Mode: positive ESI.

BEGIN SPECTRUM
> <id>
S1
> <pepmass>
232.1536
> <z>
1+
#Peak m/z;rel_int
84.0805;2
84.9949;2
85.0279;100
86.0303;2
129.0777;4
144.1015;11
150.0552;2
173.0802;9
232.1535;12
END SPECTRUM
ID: acylcarnitine; CAR 4:0; C11H21NO4; [M+H]+. Observed at 0.6 min.

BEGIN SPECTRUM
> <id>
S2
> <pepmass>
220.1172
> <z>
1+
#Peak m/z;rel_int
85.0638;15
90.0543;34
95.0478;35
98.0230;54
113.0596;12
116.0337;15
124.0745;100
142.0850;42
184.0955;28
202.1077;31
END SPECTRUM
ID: Formula C9H17NO5, ion [M+H]+. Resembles pantothenic acid (CC(C)(CO)C(O)C(=O)NCCC(=O)O) but not peak for peak; possibly an isomer. Belongs to Organic oxygen compounds / Organooxygen compounds. Observed at 0.6 min.

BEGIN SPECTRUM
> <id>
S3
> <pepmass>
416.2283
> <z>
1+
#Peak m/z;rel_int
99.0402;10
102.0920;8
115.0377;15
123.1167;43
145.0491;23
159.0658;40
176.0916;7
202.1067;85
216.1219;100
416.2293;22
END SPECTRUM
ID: Fragment formulas: 216.1219 C10H18NO4+, 202.1067 C9H16NO4+, 176.0916 C7H14NO4+, 145.0491 C6H9O4+, 123.1167 C9H15+, 115.0377 C5H7O3+. C20H34NO8+; most likely C20H33NO8 as [M+H]+. No structure assigned. Observed at 3.4 min.
Chance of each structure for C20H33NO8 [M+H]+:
- COC(=O)CCC(=O)OCCN1C(C)(C)CC(OC(=O)CCC(=O)O)CC1(C)C (in silico): 0.17
- none of these: 0.83

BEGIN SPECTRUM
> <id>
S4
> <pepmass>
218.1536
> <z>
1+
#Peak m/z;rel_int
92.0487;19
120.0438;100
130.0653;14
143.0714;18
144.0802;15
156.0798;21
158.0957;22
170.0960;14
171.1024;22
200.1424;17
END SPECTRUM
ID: The ion is C14H20NO+. Observed at 6.2 min.

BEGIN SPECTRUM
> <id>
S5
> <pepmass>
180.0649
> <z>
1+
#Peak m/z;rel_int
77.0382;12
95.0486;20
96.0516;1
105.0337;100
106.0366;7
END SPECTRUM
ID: Fragment formulas: 105.0337 C7H5O+, 95.0486 C6H7O+, 77.0382 C6H5+. The ion is C9H10NO3+. Class: Benzene and substituted derivatives. Observed at 1.5 min.

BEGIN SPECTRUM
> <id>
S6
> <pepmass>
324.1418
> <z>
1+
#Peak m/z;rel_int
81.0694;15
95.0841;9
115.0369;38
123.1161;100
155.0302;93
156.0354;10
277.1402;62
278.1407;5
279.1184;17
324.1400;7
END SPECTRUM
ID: C14H23NNaO6+; most likely C14H23NO6 as [M+Na]+. No structure assigned. Class: Fatty Acyls. Observed at 6.3 min.

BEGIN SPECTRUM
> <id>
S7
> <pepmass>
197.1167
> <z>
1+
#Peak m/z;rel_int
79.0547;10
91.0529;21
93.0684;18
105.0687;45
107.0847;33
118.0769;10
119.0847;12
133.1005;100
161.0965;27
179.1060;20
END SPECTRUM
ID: Formula C11H16O3, ion [M+H]+. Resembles Loliolide (CC1(C)CC(O)CC2(C)OC(=O)C=C12) but not peak for peak; possibly an isomer. Belongs to Organoheterocyclic compounds / Benzofurans. Observed at 3.7 min.

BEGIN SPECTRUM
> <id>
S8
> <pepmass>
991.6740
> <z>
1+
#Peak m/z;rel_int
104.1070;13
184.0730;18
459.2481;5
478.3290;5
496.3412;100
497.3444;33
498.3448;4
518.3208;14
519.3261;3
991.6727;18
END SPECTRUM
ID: The ion is C48H101N2O14P2+. Class: Glycerophospholipids. Observed at 7.0 min.

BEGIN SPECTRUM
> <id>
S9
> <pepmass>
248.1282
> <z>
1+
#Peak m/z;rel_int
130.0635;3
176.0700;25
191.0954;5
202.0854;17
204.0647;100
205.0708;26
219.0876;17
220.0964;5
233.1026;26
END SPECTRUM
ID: C14H18NO3+; most likely C14H17NO3 as [M+H]+. No structure assigned. Observed at 5.5 min.

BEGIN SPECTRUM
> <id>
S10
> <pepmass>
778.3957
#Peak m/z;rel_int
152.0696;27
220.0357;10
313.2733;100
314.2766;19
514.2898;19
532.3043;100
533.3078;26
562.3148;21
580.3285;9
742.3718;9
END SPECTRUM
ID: Not annotated. Observed at 6.6 min.

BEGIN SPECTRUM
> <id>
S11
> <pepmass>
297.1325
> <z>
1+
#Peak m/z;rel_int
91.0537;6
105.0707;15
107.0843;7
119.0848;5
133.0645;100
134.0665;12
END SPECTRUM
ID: C15H21O6+; most likely C15H20O6 as [M+H]+. No structure assigned. Observed at 6.0 min.

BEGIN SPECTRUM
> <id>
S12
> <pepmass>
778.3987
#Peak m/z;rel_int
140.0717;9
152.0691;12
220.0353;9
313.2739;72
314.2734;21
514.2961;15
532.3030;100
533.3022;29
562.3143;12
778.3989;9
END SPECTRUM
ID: Unassigned. Observed at 6.6 min.

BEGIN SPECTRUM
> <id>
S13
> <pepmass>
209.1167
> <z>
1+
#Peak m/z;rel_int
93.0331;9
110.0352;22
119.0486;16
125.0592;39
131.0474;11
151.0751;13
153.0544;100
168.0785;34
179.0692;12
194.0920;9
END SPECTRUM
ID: Main product ions: 179.0692 C10H11O3+, 153.0544 C8H9O3+, 151.0751 C9H11O2+, 125.0592 C7H9O2+, 119.0486 C8H7O+, 93.0331 C6H5O+. C12H17O3+; most likely C12H16O3 as [M+H]+. No structure assigned. Class: Phenol ethers. Observed at 5.8 min.
Chance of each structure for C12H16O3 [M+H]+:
- Elemicin, C=CCc1cc(OC)c(OC)c(OC)c1: 0.55
- gamma-Asarone, C=CCc1cc(OC)c(OC)cc1OC: 0.20
- none of these: 0.25

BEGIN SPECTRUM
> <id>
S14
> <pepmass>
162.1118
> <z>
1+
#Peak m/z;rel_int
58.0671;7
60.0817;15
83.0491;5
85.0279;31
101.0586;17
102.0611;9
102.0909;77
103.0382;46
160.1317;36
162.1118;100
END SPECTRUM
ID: Fragment formulas: 103.0382 C4H7O3+, 102.0909 C5H12NO+, 101.0586 C5H9O2+, 85.0279 C4H5O2+. The ion is C7H16NO3+. Class: Organonitrogen compounds. Observed at 0.3 min.

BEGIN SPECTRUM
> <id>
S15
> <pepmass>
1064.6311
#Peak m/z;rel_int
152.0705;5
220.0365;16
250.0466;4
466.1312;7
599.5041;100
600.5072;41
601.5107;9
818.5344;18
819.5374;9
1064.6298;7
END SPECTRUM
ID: Not annotated. Observed at 9.9 min.

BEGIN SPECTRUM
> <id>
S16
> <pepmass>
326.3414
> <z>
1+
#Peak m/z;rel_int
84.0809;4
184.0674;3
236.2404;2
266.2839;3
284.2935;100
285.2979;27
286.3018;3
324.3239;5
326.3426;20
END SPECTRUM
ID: C21H44NO+; most likely C21H43NO as [M+H]+. No structure assigned. Class: Fatty Acyls. Observed at 9.8 min.
Chance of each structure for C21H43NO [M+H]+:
- N-propan-2-yloctadecanamide, CCCCCCCCCCCCCCCCCC(=O)NC(C)C: 0.33
- 16-methyl-N-propan-2-ylheptadecanamide, CC(C)CCCCCCCCCCCCCCC(=O)NC(C)C: 0.03
- none of these: 0.64

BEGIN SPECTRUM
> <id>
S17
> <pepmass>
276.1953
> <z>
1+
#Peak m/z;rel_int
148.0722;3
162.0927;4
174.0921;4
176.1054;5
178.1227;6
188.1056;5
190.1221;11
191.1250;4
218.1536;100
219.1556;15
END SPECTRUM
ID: C17H26NO2+; most likely C17H25NO2 as [M+H]+. No structure assigned. Observed at 4.2 min.

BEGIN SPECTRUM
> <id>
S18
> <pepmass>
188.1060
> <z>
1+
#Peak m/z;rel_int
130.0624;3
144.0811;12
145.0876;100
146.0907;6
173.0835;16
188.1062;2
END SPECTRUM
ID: C12H14NO+; most likely C12H13NO as [M+H]+. No structure assigned. Observed at 4.2 min.

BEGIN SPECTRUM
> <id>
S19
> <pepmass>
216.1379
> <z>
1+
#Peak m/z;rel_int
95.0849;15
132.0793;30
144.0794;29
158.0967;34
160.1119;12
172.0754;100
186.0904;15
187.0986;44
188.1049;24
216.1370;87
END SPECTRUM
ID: C14H18NO+; most likely C14H17NO as [M+H]+. No structure assigned. Observed at 5.9 min.

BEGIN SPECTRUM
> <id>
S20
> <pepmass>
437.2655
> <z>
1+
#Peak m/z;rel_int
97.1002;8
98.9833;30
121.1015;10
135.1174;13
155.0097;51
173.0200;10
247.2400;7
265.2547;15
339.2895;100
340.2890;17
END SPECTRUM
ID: Fragment formulas: 339.2895 C21H39O3+, 173.0200 C3H10O6P+, 155.0097 C3H8O5P+, 98.9833 H4O4P+. Level 3: C21H41O7P | [M+H]+ | LPA 18:1 or isomer. Belongs to lysophosphatidic acid. Observed at 7.6 min.

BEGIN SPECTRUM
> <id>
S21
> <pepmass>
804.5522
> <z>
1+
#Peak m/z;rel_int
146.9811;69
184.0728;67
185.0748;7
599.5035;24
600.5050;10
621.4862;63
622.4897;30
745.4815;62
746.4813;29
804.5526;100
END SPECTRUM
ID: The ion is C44H80NNaO8P+. Observed at 9.5 min.

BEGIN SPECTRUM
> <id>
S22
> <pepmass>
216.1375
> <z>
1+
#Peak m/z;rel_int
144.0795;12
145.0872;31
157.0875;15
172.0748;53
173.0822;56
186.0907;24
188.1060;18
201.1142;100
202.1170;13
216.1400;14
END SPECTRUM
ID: The ion is C14H18NO+. Observed at 4.0 min.

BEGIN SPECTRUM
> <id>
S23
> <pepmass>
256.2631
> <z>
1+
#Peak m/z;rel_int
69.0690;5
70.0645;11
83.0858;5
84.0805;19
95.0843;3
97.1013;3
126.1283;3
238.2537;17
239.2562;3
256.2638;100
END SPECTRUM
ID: C16H34NO+; most likely C16H33NO as [M+H]+. No structure assigned. Observed at 9.2 min.

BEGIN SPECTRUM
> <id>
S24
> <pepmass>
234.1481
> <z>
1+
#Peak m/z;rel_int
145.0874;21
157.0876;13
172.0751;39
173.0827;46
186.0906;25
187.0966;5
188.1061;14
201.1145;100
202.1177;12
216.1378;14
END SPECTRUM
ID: The ion is C14H20NO2+. Class: Indoles and derivatives. Observed at 4.0 min.

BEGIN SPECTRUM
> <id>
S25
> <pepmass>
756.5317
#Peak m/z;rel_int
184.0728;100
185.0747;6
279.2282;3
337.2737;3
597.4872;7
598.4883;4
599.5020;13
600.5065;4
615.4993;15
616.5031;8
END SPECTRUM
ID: No confident match or formula. Observed at 9.6 min.

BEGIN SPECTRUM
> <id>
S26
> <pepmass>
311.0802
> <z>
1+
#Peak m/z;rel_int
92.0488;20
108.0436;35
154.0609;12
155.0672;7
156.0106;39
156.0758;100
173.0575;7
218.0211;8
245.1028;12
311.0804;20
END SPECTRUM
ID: C12H14N4O4S, seen as [M+H]+. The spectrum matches Sulfadimethoxine, COc1cc(NS(=O)(=O)c2ccc(N)cc2)nc(OC)n1 (MSI level 2). Could also be Sulfadoxine (COc1ncnc(NS(=O)(=O)c2ccc(N)cc2)c1OC). Observed at 4.3 min.

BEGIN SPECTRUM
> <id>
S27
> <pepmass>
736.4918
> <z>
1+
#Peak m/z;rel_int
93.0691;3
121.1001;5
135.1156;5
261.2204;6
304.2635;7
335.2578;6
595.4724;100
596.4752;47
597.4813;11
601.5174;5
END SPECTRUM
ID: Level 3: PE 36:6 | C41H70NO8P | [M+H]+. Observed at 9.7 min.

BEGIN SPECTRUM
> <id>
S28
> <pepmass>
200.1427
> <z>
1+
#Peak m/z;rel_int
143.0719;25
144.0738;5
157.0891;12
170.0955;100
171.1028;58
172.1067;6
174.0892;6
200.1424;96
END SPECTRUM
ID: C14H18N+; most likely C14H17N as [M+H]+. No structure assigned. Class: Quinolines and derivatives. Observed at 4.1 min.

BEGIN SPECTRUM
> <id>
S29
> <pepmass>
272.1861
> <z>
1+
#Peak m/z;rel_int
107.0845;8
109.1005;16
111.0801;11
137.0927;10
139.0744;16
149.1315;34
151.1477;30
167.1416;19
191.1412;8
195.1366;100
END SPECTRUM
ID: Fragment formulas: 195.1366 C12H19O2+, 167.1416 C11H19O+, 151.1477 C11H19+, 149.1315 C11H17+. C14H26NO4+; most likely C14H22O4 as [M+NH4]+. No structure assigned. Observed at 5.5 min.

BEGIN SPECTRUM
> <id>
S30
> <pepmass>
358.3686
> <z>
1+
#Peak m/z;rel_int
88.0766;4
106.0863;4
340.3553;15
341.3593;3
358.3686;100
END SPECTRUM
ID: The ion is C22H48NO2+. Observed at 7.8 min.

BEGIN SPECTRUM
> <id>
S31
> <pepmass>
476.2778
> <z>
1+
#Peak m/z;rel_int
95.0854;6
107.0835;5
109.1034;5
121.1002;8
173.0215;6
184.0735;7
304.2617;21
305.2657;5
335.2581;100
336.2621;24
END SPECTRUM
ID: The ion is C23H43NO7P+. Class: Glycerophospholipids. Observed at 6.5 min.

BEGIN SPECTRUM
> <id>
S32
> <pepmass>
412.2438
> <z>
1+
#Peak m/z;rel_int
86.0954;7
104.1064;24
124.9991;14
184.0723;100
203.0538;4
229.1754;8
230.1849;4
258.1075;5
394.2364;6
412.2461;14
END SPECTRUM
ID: Main product ions: 184.0723 C5H15NO4P+, 124.9991 C2H6O4P+, 104.1064 C5H14NO+. lysophosphatidylcholine; LPC 10:0; C18H38NO7P; [M+H]+. Observed at 5.2 min.

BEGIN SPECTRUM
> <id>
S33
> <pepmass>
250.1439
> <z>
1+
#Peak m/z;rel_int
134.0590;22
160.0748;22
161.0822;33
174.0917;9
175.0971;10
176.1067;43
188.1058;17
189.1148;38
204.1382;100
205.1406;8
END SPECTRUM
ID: The ion is C14H20NO3+. Observed at 4.9 min.

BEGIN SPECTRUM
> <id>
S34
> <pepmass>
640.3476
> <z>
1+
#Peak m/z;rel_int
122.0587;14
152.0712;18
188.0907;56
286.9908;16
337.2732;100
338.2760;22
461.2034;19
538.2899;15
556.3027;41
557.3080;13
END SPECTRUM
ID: Fragments: 556.3027 C28H47NO8P+, 538.2899 C28H45NO7P+, 337.2732 C21H37O3+, 188.0907 C8H14NO4+. C29H55NO12P+; most likely C29H54NO12P as [M+H]+. No structure assigned. Class: Glycerophospholipids. Observed at 6.6 min.
Chance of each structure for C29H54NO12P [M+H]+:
- CCCCCC=CCC=CCCCCCCCC(=O)OCC(O)COP(=O)(O)OCCNCC1(O)OCC(O)C(O)C1O: 0.44
- CCCCCC=CCC=CCCCCCCCC(=O)OC(CO)COP(=O)(O)OCCNCC1(O)OCC(O)C(O)C1O: 0.27
- Hexosyl LPE 18:2, CCCCCC=CCC=CCCCCCCCC(=O)OC(CO)COP(=O)(O)OCCNC1OC(CO)C(O)C(O)C1O: 0.06
- none of these: 0.23

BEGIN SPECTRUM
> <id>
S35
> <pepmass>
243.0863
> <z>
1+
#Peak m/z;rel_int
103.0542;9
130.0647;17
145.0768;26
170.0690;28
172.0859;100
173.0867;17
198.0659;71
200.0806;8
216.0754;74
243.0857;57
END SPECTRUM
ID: lumichrome, C12H10N4O2, [M+H]+, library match (level 2). SMILES Cc1cc2nc3[nH]c(=O)[nH]c(=O)c3nc2cc1C. Belongs to Organoheterocyclic compounds > Pteridines and derivatives. Observed at 4.0 min.

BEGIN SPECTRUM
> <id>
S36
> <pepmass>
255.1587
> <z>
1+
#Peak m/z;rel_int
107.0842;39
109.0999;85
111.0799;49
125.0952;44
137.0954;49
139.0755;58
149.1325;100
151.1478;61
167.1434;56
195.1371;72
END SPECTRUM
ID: The ion is C14H23O4+. Observed at 5.5 min.

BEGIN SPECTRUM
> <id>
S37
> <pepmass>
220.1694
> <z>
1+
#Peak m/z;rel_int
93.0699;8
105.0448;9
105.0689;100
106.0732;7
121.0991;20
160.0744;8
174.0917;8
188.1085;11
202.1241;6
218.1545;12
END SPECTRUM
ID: The ion is C14H22NO+. Observed at 5.8 min.

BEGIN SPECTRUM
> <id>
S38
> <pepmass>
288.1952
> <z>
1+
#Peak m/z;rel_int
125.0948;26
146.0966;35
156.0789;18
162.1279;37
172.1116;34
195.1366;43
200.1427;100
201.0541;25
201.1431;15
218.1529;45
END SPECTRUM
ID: The ion is C18H26NO2+. Observed at 6.4 min.

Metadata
Source given for the study: food metagenome
Instrument: maXis
Study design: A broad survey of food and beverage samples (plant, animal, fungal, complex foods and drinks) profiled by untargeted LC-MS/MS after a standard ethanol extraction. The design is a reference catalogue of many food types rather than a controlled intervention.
Run details: extract: ethanol-water (19:1); method: C18 reverse phase UHPLC, ESI positive, Bruker maXis impact HD; food category: food_source_plant; setting: solid material, frozen; material: Chocolate_white
Data set: GFOP - Food - Beverage - Data set 1
